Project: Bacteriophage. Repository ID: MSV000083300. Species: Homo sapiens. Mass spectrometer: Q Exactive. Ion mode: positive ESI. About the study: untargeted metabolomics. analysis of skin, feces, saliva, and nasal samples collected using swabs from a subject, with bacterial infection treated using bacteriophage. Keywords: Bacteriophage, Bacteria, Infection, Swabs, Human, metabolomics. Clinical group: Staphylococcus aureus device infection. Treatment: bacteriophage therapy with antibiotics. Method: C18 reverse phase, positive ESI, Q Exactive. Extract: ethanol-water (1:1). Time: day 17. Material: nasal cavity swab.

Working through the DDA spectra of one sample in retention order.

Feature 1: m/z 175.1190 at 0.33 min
big peaks (>25%): 60.056, 70.065 [C4H8N+], 116.071 [C5H10NO2+ (CH5N3 lost)], 130.098 [C5H12N3O+ (CH3NO lost)], 175.119 [C6H15N4O2+ precursor]
mid-size peaks (5-25%): 72.081 [C4H10N+], 112.087 [C5H10N3+ (CH5NO2 lost)], 119.019, 158.092 [C6H12N3O2+ (NH3 lost)]
small peaks (<5%): 157.109 [C6H13N4O+ (H2O lost)]
Assignment: [M+H]+, C6H14N4O2, N=C(N)NCCCC(N)C(=O)O, Arginine [level 2]

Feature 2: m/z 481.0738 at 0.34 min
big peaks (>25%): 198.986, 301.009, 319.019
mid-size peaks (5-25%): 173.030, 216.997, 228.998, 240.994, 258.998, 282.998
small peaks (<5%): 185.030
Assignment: No annotation.

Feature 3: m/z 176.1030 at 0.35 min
big peaks (>25%): 70.065 [C4H8N+], 113.071 [C5H9N2O+ (CH5NO2 lost)], 116.071 [C5H10NO2+ (CH4N2O lost)], 159.077 [C6H11N2O3+ (NH3 lost)]
mid-size peaks (5-25%): 87.044, 98.060, 114.055 [C5H8NO2+ (CH6N2O lost)], 115.087 [C5H11N2O+ (CH3NO2 lost)], 140.071, 176.104 [C6H14N3O3+ precursor]
Assignment: Tentative: Citrulline (C6H13N3O3, [M+H]+), NC(=O)NCCCC(N)C(=O)O, or a close isomer.

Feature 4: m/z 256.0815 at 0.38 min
big peaks (>25%): 87.044 [C4H7O2+], 124.039 [C6H6NO2+], 126.055 [C6H8NO2+], 170.045 [C7H8NO4+ (C4H6O2 lost)], 256.082 [C11H14NO6+ precursor]
mid-size peaks (5-25%): 85.028 [C4H5O2+], 97.028 [C5H5O2+], 155.082, 210.077 [C10H12NO4+ (CH2O2 lost)], 238.071 [C11H12NO5+ (H2O lost)]
Assignment: Ion C11H14NO6+, likely [M+H]+ of C11H13NO6; structure open. Estimated probability 0.74.

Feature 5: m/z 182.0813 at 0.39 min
big peaks (>25%): 87.044, 96.044, 123.044 [C7H7O2+ (C2H5NO lost)], 136.076 [C8H10NO+ (CH2O2 lost)], 165.055 [C9H9O3+ (NH3 lost)], 182.081 [C9H12NO3+ precursor]
mid-size peaks (5-25%): 119.049 [C8H7O+ (CH5NO2 lost)], 147.044 [C9H7O2+ (H2O + NH3 lost)], 154.035, 164.071
Assignment: Formula C9H11NO3, ion [M+H]+. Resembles Tyrosine (NC(Cc1ccc(O)cc1)C(=O)O) but not peak for peak; possibly an isomer.

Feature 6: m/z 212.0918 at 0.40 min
big peaks (>25%): 87.044 [C4H7O2+], 126.055 [C6H8NO2+ (C4H6O2 lost)], 212.092 [C10H14NO4+ precursor]
mid-size peaks (5-25%): 194.081 [C10H12NO3+ (H2O lost)]
small peaks (<5%): 86.060, 98.060, 152.070, 166.086, 180.066, 194.044
Assignment: Ion C10H14NO4+, likely [M+H]+ of C10H13NO4; structure open. Estimated probability 0.91.
Ranked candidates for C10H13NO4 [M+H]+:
4-(3-hydroxy-2-methyl-4-oxo-1-pyridinyl)butanoic acid, Cc1c(O)c(=O)ccn1CCCC(=O)O 12%
4-[5-hydroxy-2-(hydroxymethyl)pyridin-1-ium-1-yl]butanoate, O=C([O-])CCC[n+]1cc(O)ccc1CO 4%
other 84%

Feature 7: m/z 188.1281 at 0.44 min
big peaks (>25%): 73.053, 86.097 [C5H12N+], 142.123 [C8H16NO+ (CH2O2 lost)]
mid-size peaks (5-25%): 59.050 [C3H7O+], 86.060 [C4H8NO+], 99.044 [C5H7O2+ (C4H11NO lost)], 110.097 [C7H12N+ (C2H6O3 lost)], 132.066 [C5H10NO3+ (C4H8 lost)], 160.133 [C8H18NO2+ (CO lost)], 188.129 [C9H18NO3+ precursor]
Assignment: Composition C9H18NO3+; not identified further. Likely class: Carboxylic acids and derivatives. Estimated probability 0.99.
Ranked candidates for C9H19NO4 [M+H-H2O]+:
CC(C)CC(NC(C)C(O)O)C(=O)O 15%
CCC(C)C(NC(C)C(O)O)C(=O)O 3%
other 82%

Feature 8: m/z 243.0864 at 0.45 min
big peaks (>25%): 125.023 [C6H5O3+], 179.070 [C10H11O3+ (CH2O2 + H2O lost)], 243.085 [C11H15O6+ precursor]
mid-size peaks (5-25%): 81.034 [C5H5O+], 123.044 [C7H7O2+], 137.060 [C8H9O2+], 153.055 [C8H9O3+ (C3H6O3 lost)], 169.049 [C8H9O4+ (C3H6O2 lost)], 170.058 [C8H10O4+•], 225.075 [C11H13O5+ (H2O lost)]
Assignment: Composition C11H15O6+; not identified further. Estimated probability 0.99.
